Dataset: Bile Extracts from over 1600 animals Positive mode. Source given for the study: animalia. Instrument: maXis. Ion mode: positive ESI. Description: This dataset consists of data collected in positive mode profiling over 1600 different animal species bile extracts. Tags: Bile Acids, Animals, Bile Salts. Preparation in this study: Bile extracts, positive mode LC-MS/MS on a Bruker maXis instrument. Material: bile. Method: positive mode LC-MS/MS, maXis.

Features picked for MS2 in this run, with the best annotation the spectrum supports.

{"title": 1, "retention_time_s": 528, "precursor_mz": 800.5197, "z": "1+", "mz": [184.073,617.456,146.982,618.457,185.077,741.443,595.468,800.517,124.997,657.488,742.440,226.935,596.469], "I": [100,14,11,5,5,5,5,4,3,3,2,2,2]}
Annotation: Ion formula C44H76NNaO8P+; adduct and structure open. Likely class: Glycerophospholipids.
Peak assignments: 146.982: C2H5NaO4P+; 741.443: C41H67NaO8P+ (loss of C3H9N); 800.517: precursor

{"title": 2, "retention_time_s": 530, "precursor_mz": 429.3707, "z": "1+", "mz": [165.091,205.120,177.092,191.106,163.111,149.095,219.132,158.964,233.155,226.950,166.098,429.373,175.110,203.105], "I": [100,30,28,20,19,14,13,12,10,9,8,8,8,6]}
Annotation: Ion formula C29H49O2+; adduct and structure open. Likely class: Prenol lipids.
Peak assignments: 149.095: C10H13O+; 163.111: C11H15O+; 165.091: C10H13O2+; 177.092: C11H13O2+; 191.106: C12H15O2+; 203.105: C13H15O2+; 429.373: precursor
Chance of each structure: Cc1c(C)c2c(c(C)c1O)C=CC(C)(CCCC(C)CCCC(C)CCCC(C)C)O2 as [M+H]+: 0.12; Tocopherylquinone, CC1=C(C)C(=O)C(CCC(C)(O)CCCC(C)CCCC(C)CCCC(C)C)=C(C)C1=O as [M+H-H2O]+: 0.09; Cc1c(C)c2c(c(C)c1O)CCC(C)(CCCC(C)CCCC(C)CCCC(C)(C)O)O2 as [M+H-H2O]+: 0.04; 13-hydroxy-alpha-tocopherol, Cc1c(C)c2c(c(C)c1O)CCC(C)(CCCC(C)CCCC(C)CCCC(C)CO)O2 as [M+H-H2O]+: 0.03; other: 0.72

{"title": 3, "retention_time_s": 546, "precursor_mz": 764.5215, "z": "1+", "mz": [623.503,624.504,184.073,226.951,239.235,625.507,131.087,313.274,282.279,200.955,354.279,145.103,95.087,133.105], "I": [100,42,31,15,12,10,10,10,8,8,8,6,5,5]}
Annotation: Ion formula C43H75NO8P+; adduct and structure open. Likely class: Glycerophospholipids.
Peak assignments: 184.073: C5H15NO4P+; 239.235: C16H31O+; 282.279: C18H36NO+; 313.274: C19H37O3+; 354.279: C24H36NO+; 623.503: C41H67O4+ (loss of C2H8NO4P)

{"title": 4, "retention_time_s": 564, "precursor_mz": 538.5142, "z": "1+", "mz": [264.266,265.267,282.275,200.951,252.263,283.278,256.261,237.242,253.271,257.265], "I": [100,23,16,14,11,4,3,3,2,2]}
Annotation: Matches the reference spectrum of Cer 18:1;O2/16:0: C34H67NO3, ion [M+H]+. Double-bond positions are not determined. Class: ceramide.
Peak assignments: 256.261: C16H34NO+; 264.266: C18H34N+

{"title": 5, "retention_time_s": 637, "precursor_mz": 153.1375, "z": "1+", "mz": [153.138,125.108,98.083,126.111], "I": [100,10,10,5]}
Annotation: Ion formula C9H17N2+; adduct and structure open. Likely class: Azepanes.
Peak assignments: 125.108: C7H13N2+ (loss of C2H4); 153.138: precursor

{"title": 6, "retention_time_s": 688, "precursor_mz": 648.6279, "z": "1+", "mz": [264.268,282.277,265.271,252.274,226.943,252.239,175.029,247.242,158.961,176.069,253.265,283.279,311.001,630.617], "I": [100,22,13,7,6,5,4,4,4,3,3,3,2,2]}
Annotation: Lipid: Cer 18:1;O2/24:1 (C42H81NO3, [M+H]+).
Peak assignments: 264.268: C18H34N+; 282.277: C18H36NO+

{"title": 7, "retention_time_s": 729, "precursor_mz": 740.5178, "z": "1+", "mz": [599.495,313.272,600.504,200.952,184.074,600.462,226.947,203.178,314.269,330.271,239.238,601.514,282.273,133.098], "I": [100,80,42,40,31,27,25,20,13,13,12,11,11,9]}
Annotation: Ion formula C41H75NO8P+; adduct and structure open. Likely class: Glycerophospholipids.
Peak assignments: 184.074: C5H15NO4P+; 203.178: C15H23+; 239.238: C16H31O+; 313.272: C19H37O3+; 314.269: C18H36NO3+; 601.514: C39H69O4+ (loss of C2H6NO4P)
